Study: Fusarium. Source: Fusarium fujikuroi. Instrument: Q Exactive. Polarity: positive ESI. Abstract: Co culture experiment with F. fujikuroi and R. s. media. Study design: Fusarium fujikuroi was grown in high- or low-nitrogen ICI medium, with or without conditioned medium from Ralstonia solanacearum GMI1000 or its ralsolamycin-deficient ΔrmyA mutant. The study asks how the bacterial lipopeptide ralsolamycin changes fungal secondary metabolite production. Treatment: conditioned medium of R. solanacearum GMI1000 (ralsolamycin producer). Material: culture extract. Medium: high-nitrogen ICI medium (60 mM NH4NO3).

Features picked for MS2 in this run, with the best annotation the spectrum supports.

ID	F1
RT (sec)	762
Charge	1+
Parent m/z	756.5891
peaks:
67.0553 | 14 <C5H7+>
69.0709 | 18 <C5H9+>
71.0866 | 12 <C5H11+>
81.0709 | 23 <C6H9+>
83.0864 | 20 <C6H11+>
95.0863 | 24 <C7H11+>
97.1019 | 19 <C7H13+>
109.1019 | 15 <C8H13+>
121.1019 | 11 <C9H13+>
134.0969 | 15 <C9H12N+>
292.3001 | 12 <C20H38N+>
367.3208 | 100 <C23H43O3+>
368.3242 | 23
390.2768 | 16 <C20H41NO4P+>
Assignment: Likely formula C43H82NO7P ([M+H]+, ion C43H83NO7P+).

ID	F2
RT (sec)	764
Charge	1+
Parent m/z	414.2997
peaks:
76.0403 | 20 <C2H6NO2+>
95.0863 | 21 <C7H11+>
100.1128 | 25 <C6H14N+>
105.0706 | 100 <C8H9+>
109.1018 | 14 <C8H13+>
117.0551 | 32 <C5H9O3+>
121.1018 | 14 <C9H13+>
143.0706 | 21
147.0807 | 67 <C10H11O+>
158.0812 | 13 <C7H12NO3+>
159.0654 | 25
321.2580 | 16 <C24H33+ (loss of C2H7NO3)>
339.2686 | 24 <C24H35O+ (loss of C2H5NO2)>
414.2995 | 19 <precursor>
Assignment: Ion formula C26H40NO3+; adduct and structure open. May be an in-source fragment.

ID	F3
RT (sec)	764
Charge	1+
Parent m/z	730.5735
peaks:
67.0552 | 15 <C5H7+>
69.0709 | 18 <C5H9+>
81.0708 | 21 <C6H9+>
83.0864 | 25 <C6H11+>
95.0864 | 25 <C7H11+>
97.1020 | 21 <C7H13+>
109.1018 | 15 <C8H13+>
121.1017 | 14 <C9H13+>
135.1172 | 14 <C10H15+>
294.3158 | 13 <C20H40N+>
339.2897 | 100 <C21H39O3+>
340.2930 | 22
367.3207 | 34 <C23H43O3+>
392.2917 | 18 <C24H40O4+•>
Assignment: Ion formula C41H81NO7P+; adduct and structure open.

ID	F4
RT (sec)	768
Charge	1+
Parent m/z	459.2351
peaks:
73.0294 | 5 <C3H5O2+>
89.0607 | 7
95.0866 | 5 <C7H11+>
100.1129 | 8
105.0706 | 7 <C8H9+>
109.1018 | 5 <C8H13+>
133.0863 | 5
135.0210 | 10
143.0709 | 7
159.0656 | 6 <C7H11O4+>
355.2641 | 6
371.2194 | 100 <C21H32NaO4+ (loss of C3H4O3)>
372.2225 | 27
459.2360 | 22 <precursor>
Assignment: Likely formula C24H36O7 ([M+Na]+, ion C24H36NaO7+).

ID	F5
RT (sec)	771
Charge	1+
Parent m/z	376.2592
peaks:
69.0709 | 4 <C5H9+>
81.0708 | 4 <C6H9+>
95.0864 | 5 <C7H11+>
97.1021 | 4 <C7H13+>
101.0606 | 4 <C5H9O2+>
109.1017 | 5 <C8H13+>
115.0758 | 9 <C6H11O2+>
129.0553 | 4 <C6H9O3+>
143.0707 | 14
171.1019 | 4 <C9H15O3+>
293.1852 | 4
302.1864 | 5 <C17H24N3O2+ (loss of C4H10O)>
337.1624 | 5
376.2595 | 100 <precursor>
Assignment: Likely formula C21H33N3O3 ([M+H]+, ion C21H34N3O3+).
Chance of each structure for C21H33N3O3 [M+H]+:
  CC(C)(C)C(=O)Nc1cc(NC(=O)C(C)(C)C)cc(NC(=O)C(C)(C)C)c1 44%
  not listed 56%

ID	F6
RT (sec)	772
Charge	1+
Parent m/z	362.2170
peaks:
69.0709 | 10 <C5H9+>
71.0866 | 5 <C5H11+>
73.0658 | 12 <C4H9O+>
97.1020 | 17 <C7H13+>
101.0605 | 12 <C5H9O2+>
115.0394 | 6 <C5H7O3+>
115.0758 | 38 <C6H11O2+>
129.0553 | 9 <C6H9O3+>
143.0707 | 100
144.0740 | 9
157.0862 | 6 <C8H13O3+>
185.1176 | 27 <C10H17O3+ (loss of C7H15NO4)>
199.0605 | 4 <C9H11O5+ (loss of C8H21NO2)>
273.1462 | 11
Assignment: Likely formula C17H28O7 ([M+NH4]+, ion C17H32NO7+).

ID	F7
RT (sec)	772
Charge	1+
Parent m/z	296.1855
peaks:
57.0346 | 9 <C3H5O+>
69.0709 | 13 <C5H9+>
93.0707 | 4 <C7H9+>
95.0863 | 7 <C7H11+>
105.0706 | 4 <C8H9+ (loss of C8H17NO4)>
109.1017 | 6 <C8H13+ (loss of C8H13NO4)>
121.0055 | 5
121.1016 | 4
123.1173 | 8 <C9H15+ (loss of C7H11NO4)>
129.0915 | 13 <C7H13O2+ (loss of C9H13NO2)>
143.0159 | 4
157.0861 | 100 <C8H13O3+ (loss of C8H13NO)>
158.0895 | 9
163.0157 | 4
Assignment: Likely formula C16H22O4 ([M+NH4]+, ion C16H26NO4+).

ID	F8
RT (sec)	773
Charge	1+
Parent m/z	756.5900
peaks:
67.0553 | 14 <C5H7+>
69.0709 | 19 <C5H9+>
71.0865 | 13 <C5H11+>
81.0708 | 24 <C6H9+>
83.0864 | 23 <C6H11+>
95.0864 | 27 <C7H11+>
97.1019 | 19 <C7H13+>
109.1018 | 15 <C8H13+>
121.1016 | 13 <C9H13+>
134.0968 | 12 <C9H12N+>
292.3007 | 11 <C20H38N+>
367.3208 | 100 <C23H43O3+>
368.3244 | 24
390.2773 | 20 <C20H41NO4P+>
Assignment: Likely formula C43H82NO7P ([M+H]+, ion C43H83NO7P+).

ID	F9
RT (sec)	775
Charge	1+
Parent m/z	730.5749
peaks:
67.0553 | 13 <C5H7+>
69.0710 | 18 <C5H9+>
81.0708 | 20 <C6H9+>
83.0864 | 20 <C6H11+>
95.0863 | 25 <C7H11+>
97.1020 | 20 <C7H13+>
109.1017 | 14 <C8H13+>
121.1017 | 15 <C9H13+>
135.1173 | 13 <C10H15+>
294.3159 | 13 <C20H40N+>
339.2897 | 100 <C21H39O3+>
340.2930 | 24
367.3206 | 33 <C23H43O3+>
392.2924 | 15 <C20H43NO4P+>
Assignment: Ion formula C41H81NO7P+; adduct and structure open. Class: Glycerophospholipids.

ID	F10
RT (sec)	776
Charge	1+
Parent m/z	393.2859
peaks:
57.0712 | 3
71.0865 | 5 <C5H11+>
73.0658 | 3
115.0758 | 6 <C6H11O2+>
117.0551 | 4
143.0707 | 12
149.0236 | 24 <C8H5O3+>
150.0269 | 4
376.2595 | 100 <C21H34N3O3+ (loss of NH3)>
377.2625 | 26
378.2646 | 3
Assignment: Best ion formula, uncertain: C21H37N4O3+.
Chance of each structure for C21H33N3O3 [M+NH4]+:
  CC(C)(C)C(=O)Nc1cc(NC(=O)C(C)(C)C)cc(NC(=O)C(C)(C)C)c1 25%
  not listed 75%

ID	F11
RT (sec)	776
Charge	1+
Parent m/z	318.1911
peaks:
57.0710 | 17 <C4H9+>
71.0502 | 24 <C4H7O+>
85.0656 | 35 <C5H9O+>
101.0604 | 100 <C5H9O2+>
135.0809 | 16 <C9H11O+ (loss of C6H17NO5)>
143.0704 | 15
143.1073 | 15 <C8H15O2+ (loss of C7H13NO4)>
171.1018 | 83 <C9H15O3+ (loss of C6H13NO3)>
185.1177 | 56 <C10H17O3+ (loss of C5H11NO3)>
243.1743 | 15
253.1949 | 30
271.2057 | 93
272.2091 | 24
299.2006 | 23
Assignment: Likely formula C15H24O6 ([M+NH4]+, ion C15H28NO6+).

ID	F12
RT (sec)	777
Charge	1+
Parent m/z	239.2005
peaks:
81.0708 | 22 <C6H9+ (loss of C9H18O2)>
85.0656 | 53 <C5H9O+ (loss of C10H18O)>
95.0864 | 100 <C7H11+ (loss of C8H16O2)>
99.0812 | 18 <C6H11O+ (loss of C9H16O)>
107.0862 | 24 <C8H11+ (loss of C7H16O2)>
109.1017 | 35 <C8H13+ (loss of C7H14O2)>
119.0860 | 21 <C9H11+ (loss of C6H16O2)>
121.1016 | 53 <C9H13+ (loss of C6H14O2)>
123.1174 | 17 <C9H15+ (loss of C6H12O2)>
147.1171 | 21
163.1482 | 29 <C12H19+ (loss of C3H8O2)>
177.1640 | 13 <C13H21+ (loss of C2H6O2)>
203.1798 | 38 <C15H23+ (loss of 2 H2O)>
221.1902 | 16 <C15H25O+ (loss of H2O)>
Assignment: Likely formula C15H26O2 ([M+H]+, ion C15H27O2+).

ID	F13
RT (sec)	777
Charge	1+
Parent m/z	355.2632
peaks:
81.0708 | 100 <C6H9+>
93.0708 | 20 <C7H9+>
95.0864 | 37 <C7H11+>
105.0705 | 18 <C8H9+>
107.0862 | 76 <C8H11+>
109.1017 | 12 <C8H13+>
115.0758 | 14 <C6H11O2+>
121.1017 | 31 <C9H13+>
135.1173 | 28 <C10H15+>
147.1171 | 14 <C11H15+>
161.1326 | 13 <C12H17+ (loss of C12H18O2)>
163.1483 | 41 <C12H19+ (loss of C12H16O2)>
247.1694 | 14 <C16H23O2+ (loss of C8H12)>
355.2633 | 73 <precursor>
Assignment: Ion formula C24H35O2+; adduct and structure open.

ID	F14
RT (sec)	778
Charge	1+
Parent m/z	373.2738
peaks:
71.0865 | 7 <C5H11+>
73.0658 | 10 <C4H9O+>
81.0708 | 7 <C6H9+>
95.0864 | 7 <C7H11+>
101.0604 | 10 <C5H9O2+>
105.0706 | 9 <C8H9+>
127.0395 | 30 <C6H7O3+>
159.1172 | 8 <C12H15+>
199.0970 | 47
245.1539 | 15 <C16H21O2+ (loss of C8H16O)>
337.2528 | 12 <C24H33O+ (loss of 2 H2O)>
355.2633 | 100 <C24H35O2+ (loss of H2O)>
356.2662 | 27
371.2578 | 9
Assignment: [M+H-2H2O]+ of C24H40O5: cholic acid, CC(CCC(=O)O)C1CCC2C3C(O)CC4CC(O)CCC4(C)C3CC(O)C12C, or an isomer much like it. Class: Steroids and steroid derivatives.
Chance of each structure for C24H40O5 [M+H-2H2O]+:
  cholic acid, CC(CCC(=O)O)C1CCC2C3C(O)CC4CC(O)CCC4(C)C3CC(O)C12C 44%
  3alpha,11beta,12beta-Trihydroxy-5beta-cholan-24-oic Acid, CC(CCC(=O)O)C1CCC2C3CCC4CC(O)CCC4(C)C3C(O)C(O)C12C 8%
  3alpha,12alpha,15alpha-Trihydroxy-5beta-cholan-24-oic Acid, CC(CCC(=O)O)C1CC(O)C2C3CCC4CC(O)CCC4(C)C3CC(O)C12C 7%
  CC(CCC(=O)O)C1CC2C3C(O)CC4CC(O)CCC4(C)C3CC(O)C2(C)C1 4%
  Cygnocholic acid, CC(CCC(=O)O)C1CC(O)C2C3C(O)CC4CC(O)CCC4(C)C3CCC12C 4%
  not listed 33%

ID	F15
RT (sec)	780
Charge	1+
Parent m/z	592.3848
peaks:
73.0658 | 36 <C4H9O+>
76.0403 | 45 <C2H6NO2+>
100.1130 | 30 <C6H14N+>
115.0758 | 51 <C6H11O2+>
117.0551 | 41 <C5H9O3+>
132.1023 | 49 <C6H14NO2+>
143.0707 | 42
173.0960 | 31 <C12H13O+>
184.0736 | 26 <C9H12O4+•>
319.2423 | 44 <C24H31+>
335.2372 | 30
337.2528 | 86 <C24H33O+>
355.2634 | 100 <C24H35O2+>
468.3480 | 53 <C30H46NO3+ (loss of C3H8O5)>
Assignment: Likely formula C33H53NO8 ([M+H]+, ion C33H54NO8+).
Chance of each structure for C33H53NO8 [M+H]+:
  CC(CCC(=O)NCC(=O)O)C1CCC2C3C(O)CC4CC(OC(=O)CCCCCC(=O)O)CCC4(C)C3CCC12C (in silico) 7%
  CC(CCC(=O)NCC(=O)O)C1CCC2C3CCC4CC(OC(=O)CCCCCC(=O)O)CCC4(C)C3CC(O)C12C (in silico) 5%
  not listed 88%

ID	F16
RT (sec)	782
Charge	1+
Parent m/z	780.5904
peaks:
57.0710 | 35 <C4H9+>
67.0552 | 41 <C5H7+>
69.0710 | 27 <C5H9+>
71.0866 | 43 <C5H11+>
79.0552 | 23 <C6H7+>
81.0709 | 44 <C6H9+>
83.0862 | 29 <C6H11+>
85.1020 | 30 <C6H13+>
93.0706 | 32 <C7H9+>
95.0865 | 45 <C7H11+>
107.0860 | 24 <C8H11+>
294.3163 | 25 <C20H40N+>
389.3048 | 100 <C25H41O3+>
390.3081 | 27
Assignment: Ion formula C45H83NO7P+; adduct and structure open. Class: Glycerophospholipids.

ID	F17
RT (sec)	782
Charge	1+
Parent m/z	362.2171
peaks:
57.0710 | 2
69.0710 | 3
73.0658 | 14 <C4H9O+>
85.0656 | 7 <C5H9O+>
97.1020 | 4
101.0605 | 28 <C5H9O2+>
115.0395 | 2
115.0758 | 46 <C6H11O2+>
116.0792 | 3
143.0707 | 100
144.0741 | 7
157.1225 | 6 <C9H17O2+>
185.1177 | 43 <C10H17O3+ (loss of C7H15NO4)>
186.1212 | 5
Assignment: Likely formula C17H28O7 ([M+NH4]+, ion C17H32NO7+).

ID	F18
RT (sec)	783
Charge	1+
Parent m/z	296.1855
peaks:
69.0709 | 100 <C5H9+>
70.0743 | 6
81.0708 | 4
87.0813 | 4 <C5H11O+>
95.0864 | 7 <C7H11+>
109.1018 | 6 <C8H13+ (loss of C8H13NO4)>
111.0810 | 4 <C7H11O+ (loss of C9H15NO3)>
121.0056 | 10
121.1016 | 4 <C9H13+ (loss of C7H13NO4)>
139.0758 | 12 <C8H11O2+ (loss of C8H15NO2)>
157.0861 | 94 <C8H13O3+ (loss of C8H13NO)>
158.0895 | 9
163.0155 | 6
181.0863 | 3
Assignment: Likely formula C16H22O4 ([M+NH4]+, ion C16H26NO4+).

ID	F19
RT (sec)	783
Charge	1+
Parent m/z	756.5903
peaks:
67.0552 | 13 <C5H7+>
69.0710 | 16 <C5H9+>
81.0708 | 24 <C6H9+>
83.0863 | 20 <C6H11+>
95.0864 | 26 <C7H11+>
97.1020 | 17 <C7H13+>
109.1017 | 14 <C8H13+>
121.1015 | 11 <C9H13+>
134.0971 | 16 <C9H12N+>
135.0809 | 21 <C9H11O+>
292.2997 | 14 <C20H38N+>
367.3208 | 100 <C23H43O3+>
368.3241 | 23
390.2762 | 19 <C24H38O4+•>
Assignment: Likely formula C43H82NO7P ([M+H]+, ion C43H83NO7P+). Class: Glycerophospholipids.

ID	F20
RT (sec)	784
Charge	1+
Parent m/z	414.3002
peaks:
76.0403 | 28 <C2H6NO2+>
81.0708 | 23 <C6H9+>
89.0606 | 24
95.0863 | 28 <C7H11+>
100.1129 | 100 <C6H14N+>
105.0706 | 65 <C8H9+>
107.0862 | 21 <C8H11+>
109.1019 | 22 <C8H13+>
115.0759 | 80 <C6H11O2+>
147.0807 | 29 <C10H11O+>
201.1642 | 24 <C15H21+>
313.0605 | 32
339.2682 | 25 <C24H35O+ (loss of C2H5NO2)>
414.3007 | 24 <precursor>
Assignment: Ion formula C26H40NO3+; adduct and structure open. May be an in-source fragment.

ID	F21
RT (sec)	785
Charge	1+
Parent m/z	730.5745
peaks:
67.0553 | 11 <C5H7+>
69.0709 | 21 <C5H9+>
81.0708 | 21 <C6H9+>
83.0864 | 24 <C6H11+>
95.0863 | 23 <C7H11+>
97.1020 | 20 <C7H13+>
109.1018 | 17 <C8H13+>
121.1017 | 16 <C9H13+>
135.1173 | 12 <C10H15+>
294.3158 | 15 <C20H40N+>
339.2898 | 100 <C21H39O3+>
340.2934 | 21
367.3209 | 35 <C23H43O3+>
392.2926 | 15 <C20H43NO4P+>
Assignment: Ion formula C41H81NO7P+; adduct and structure open.

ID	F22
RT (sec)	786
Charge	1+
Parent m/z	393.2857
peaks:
57.0711 | 6
71.0866 | 5 <C5H11+>
73.0658 | 4 <C4H9O+>
88.0402 | 5 <C3H6NO2+>
105.0706 | 3
115.0758 | 7 <C6H11O2+>
117.0551 | 8 <C5H9O3+>
143.0707 | 27
144.0740 | 2
149.0235 | 25 <C8H5O3+>
150.0269 | 6
376.2595 | 100 <C21H34N3O3+ (loss of NH3)>
377.2626 | 27
378.2652 | 3
Assignment: Best ion formula, uncertain: C21H37N4O3+.
Chance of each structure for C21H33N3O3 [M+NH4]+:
  CC(C)(C)C(=O)Nc1cc(NC(=O)C(C)(C)C)cc(NC(=O)C(C)(C)C)c1 25%
  not listed 75%

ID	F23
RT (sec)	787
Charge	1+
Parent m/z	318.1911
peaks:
57.0710 | 22 <C4H9+>
71.0502 | 16 <C4H7O+>
73.0658 | 29 <C4H9O+>
97.1019 | 16 <C7H13+>
101.0605 | 100 <C5H9O2+>
105.0706 | 26 <C8H9+>
115.0758 | 17 <C6H11O2+>
135.0809 | 39 <C9H11O+ (loss of C6H17NO5)>
143.0707 | 60
143.1070 | 23 <C8H15O2+ (loss of C7H13NO4)>
171.1017 | 55 <C9H15O3+ (loss of C6H13NO3)>
185.1177 | 41 <C10H17O3+ (loss of C5H11NO3)>
271.2058 | 39
299.2014 | 17
Assignment: Likely formula C15H24O6 ([M+NH4]+, ion C15H28NO6+).

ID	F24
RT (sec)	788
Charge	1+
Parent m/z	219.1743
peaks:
95.0864 | 5 <C7H11+ (loss of C8H12O)>
101.0605 | 4
105.0706 | 4 <C8H9+ (loss of C7H14O)>
119.0860 | 6 <C9H11+ (loss of C6H12O)>
121.0289 | 6
123.1174 | 5 <C9H15+ (loss of C6H8O)>
133.1015 | 4 <C10H13+ (loss of C5H10O)>
135.1173 | 19 <C10H15+ (loss of C5H8O)>
147.1171 | 4 <C11H15+ (loss of C4H8O)>
161.1328 | 5 <C12H17+ (loss of C3H6O)>
203.1434 | 5 <C14H19O+ (loss of CH4)>
203.1798 | 10
205.1590 | 33 <C14H21O+ (loss of CH2)>
219.1745 | 100 <precursor>
Assignment: Ion formula C15H23O+; adduct and structure open.
Chance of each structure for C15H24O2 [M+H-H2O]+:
  2,6-di-tert-butyl-4-methoxyphenol, COc1cc(C(C)(C)C)c(O)c(C(C)(C)C)c1 12%
  3,5-Di-tert-butyl-4-hydroxybenzyl alcohol, CC(C)(C)c1cc(CO)cc(C(C)(C)C)c1O 10%
  not listed 78%

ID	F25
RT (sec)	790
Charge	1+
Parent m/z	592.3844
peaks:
73.0294 | 25 <C3H5O2+>
76.0403 | 43 <C2H6NO2+>
115.0758 | 44 <C6H11O2+>
132.1024 | 46 <C6H14NO2+>
173.0964 | 27 <C12H13O+>
209.1334 | 29 <C16H17+>
213.1643 | 26 <C16H21+>
227.1433 | 35 <C16H19O+>
319.2421 | 62 <C24H31+>
337.2527 | 100 <C24H33O+>
338.2563 | 25
355.2637 | 90 <C24H35O2+>
414.3007 | 28 <C26H40NO3+ (loss of C7H14O5)>
468.3471 | 76 <C30H46NO3+ (loss of C3H8O5)>
Assignment: Likely formula C33H53NO8 ([M+H]+, ion C33H54NO8+). Class: Steroids and steroid derivatives.
Chance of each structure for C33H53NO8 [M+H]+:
  CC(CCC(=O)NCC(=O)O)C1CCC2C3C(O)CC4CC(OC(=O)CCCCCC(=O)O)CCC4(C)C3CCC12C (in silico) 7%
  CC(CCC(=O)NCC(=O)O)C1CCC2C3CCC4CC(OC(=O)CCCCCC(=O)O)CCC4(C)C3CC(O)C12C (in silico) 5%
  not listed 88%

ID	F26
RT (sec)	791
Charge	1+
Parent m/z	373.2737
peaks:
81.0709 | 17 <C6H9+>
89.0606 | 16
95.0865 | 23 <C7H11+>
97.0656 | 34 <C6H9O+>
101.0604 | 15 <C5H9O2+>
105.0705 | 27 <C8H9+>
109.1018 | 22 <C8H13+>
115.0755 | 12 <C6H11O2+>
135.1170 | 12 <C10H15+>
143.0706 | 20
283.2641 | 15
337.2519 | 14
355.2633 | 100 <C24H35O2+ (loss of H2O)>
356.2662 | 25
Assignment: Ion formula C24H37O3+; adduct and structure open.

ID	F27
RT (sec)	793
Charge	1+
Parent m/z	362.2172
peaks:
57.0710 | 5 <C4H9+>
73.0658 | 18 <C4H9O+>
85.0656 | 10 <C5H9O+>
97.1020 | 5 <C7H13+>
101.0605 | 75 <C5H9O2+>
102.0637 | 4
115.0758 | 100 <C6H11O2+>
115.1120 | 3
116.0792 | 7
143.0706 | 33
144.0739 | 3
157.1225 | 10 <C9H17O2+>
185.1177 | 62 <C10H17O3+ (loss of C7H15NO4)>
186.1211 | 7
Assignment: Likely formula C17H28O7 ([M+NH4]+, ion C17H32NO7+).

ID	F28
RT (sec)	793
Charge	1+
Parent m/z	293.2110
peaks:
69.0709 | 23 <C5H9+>
83.0864 | 15 <C6H11+>
93.0707 | 15 <C7H9+>
95.0864 | 92 <C7H11+ (loss of C11H18O3)>
97.1020 | 15 <C7H13+ (loss of C11H16O3)>
107.0862 | 46 <C8H11+ (loss of C10H18O3)>
109.1018 | 80 <C8H13+ (loss of C10H16O3)>
121.1017 | 81 <C9H13+ (loss of C9H16O3)>
123.1174 | 54 <C9H15+ (loss of C9H14O3)>
135.1173 | 47 <C10H15+ (loss of C8H14O3)>
149.1328 | 100 <C11H17+ (loss of C7H12O3)>
150.1361 | 12
163.1482 | 25 <C12H19+ (loss of C6H10O3)>
205.1955 | 52 <C15H25+ (loss of C3H4O3)>
Assignment: Ion formula C18H29O3+; adduct and structure open.

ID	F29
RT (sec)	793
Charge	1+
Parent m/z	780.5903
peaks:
57.0710 | 26 <C4H9+>
67.0554 | 41 <C5H7+>
69.0711 | 30 <C5H9+>
71.0866 | 42 <C5H11+>
81.0709 | 46 <C6H9+>
85.1020 | 28 <C6H13+>
91.0551 | 21 <C7H7+>
93.0708 | 34 <C7H9+>
95.0864 | 47 <C7H11+>
107.0862 | 26 <C8H11+>
121.1018 | 23 <C9H13+>
389.3053 | 100 <C25H41O3+>
390.3089 | 24
392.2914 | 26
Assignment: Ion formula C45H83NO7P+; adduct and structure open. Class: Glycerophospholipids.

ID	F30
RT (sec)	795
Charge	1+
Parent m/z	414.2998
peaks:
76.0403 | 24 <C2H6NO2+>
81.0708 | 22 <C6H9+>
89.0606 | 19
95.0864 | 23 <C7H11+>
100.1129 | 100 <C6H14N+>
105.0705 | 21 <C8H9+>
107.0862 | 20 <C8H11+>
109.1018 | 23 <C8H13+>
121.1017 | 17 <C9H13+>
135.1173 | 17 <C10H15+>
161.1328 | 15 <C12H17+>
321.2580 | 18 <C24H33+ (loss of C2H7NO3)>
339.2684 | 23 <C24H35O+ (loss of C2H5NO2)>
414.3011 | 22 <precursor>
Assignment: Ion formula C26H40NO3+; adduct and structure open.

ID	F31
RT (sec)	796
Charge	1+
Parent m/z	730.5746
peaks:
67.0553 | 15 <C5H7+>
69.0709 | 22 <C5H9+>
81.0708 | 22 <C6H9+>
83.0864 | 25 <C6H11+>
95.0864 | 25 <C7H11+>
97.1019 | 20 <C7H13+>
109.1017 | 16 <C8H13+>
121.1016 | 16 <C9H13+>
135.1173 | 15 <C10H15+>
294.3160 | 14 <C20H40N+>
339.2897 | 100 <C21H39O3+>
340.2933 | 24
367.3206 | 35 <C23H43O3+>
392.2921 | 19 <C20H43NO4P+>
Assignment: Ion formula C41H81NO7P+; adduct and structure open.

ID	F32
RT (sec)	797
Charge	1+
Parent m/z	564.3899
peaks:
73.0658 | 13 <C4H9O+>
76.0403 | 13 <C2H6NO2+>
89.0606 | 18
105.0706 | 13 <C8H9+>
115.0757 | 29 <C6H11O2+>
130.0867 | 14 <C6H12NO2+>
321.2580 | 20
339.2682 | 32 <C24H35O+>
355.2634 | 21 <C24H35O2+>
414.3007 | 22 <C26H40NO3+ (loss of C6H14O4)>
468.3476 | 100 <C30H46NO3+ (loss of C2H8O4)>
469.3509 | 39
486.3586 | 14 <C30H48NO4+ (loss of C2H6O3)>
528.3681 | 21 <C32H50NO5+ (loss of 2 H2O)>
Assignment: Likely formula C32H53NO7 ([M+H]+, ion C32H54NO7+). Class: Steroids and steroid derivatives.

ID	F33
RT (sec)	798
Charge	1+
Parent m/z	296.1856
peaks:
69.0709 | 67 <C5H9+>
81.0708 | 7 <C6H9+>
83.0863 | 7 <C6H11+>
87.0813 | 6 <C5H11O+>
95.0863 | 15 <C7H11+>
105.0705 | 9 <C8H9+ (loss of C8H17NO4)>
109.1016 | 9 <C8H13+ (loss of C8H13NO4)>
121.0056 | 33
121.1016 | 8 <C9H13+ (loss of C7H13NO4)>
123.1170 | 7 <C9H15+ (loss of C7H11NO4)>
149.1330 | 7 <C11H17+ (loss of C5H9NO4)>
157.0861 | 100 <C8H13O3+ (loss of C8H13NO)>
158.0896 | 10
163.0158 | 24
Assignment: Likely formula C16H22O4 ([M+NH4]+, ion C16H26NO4+).
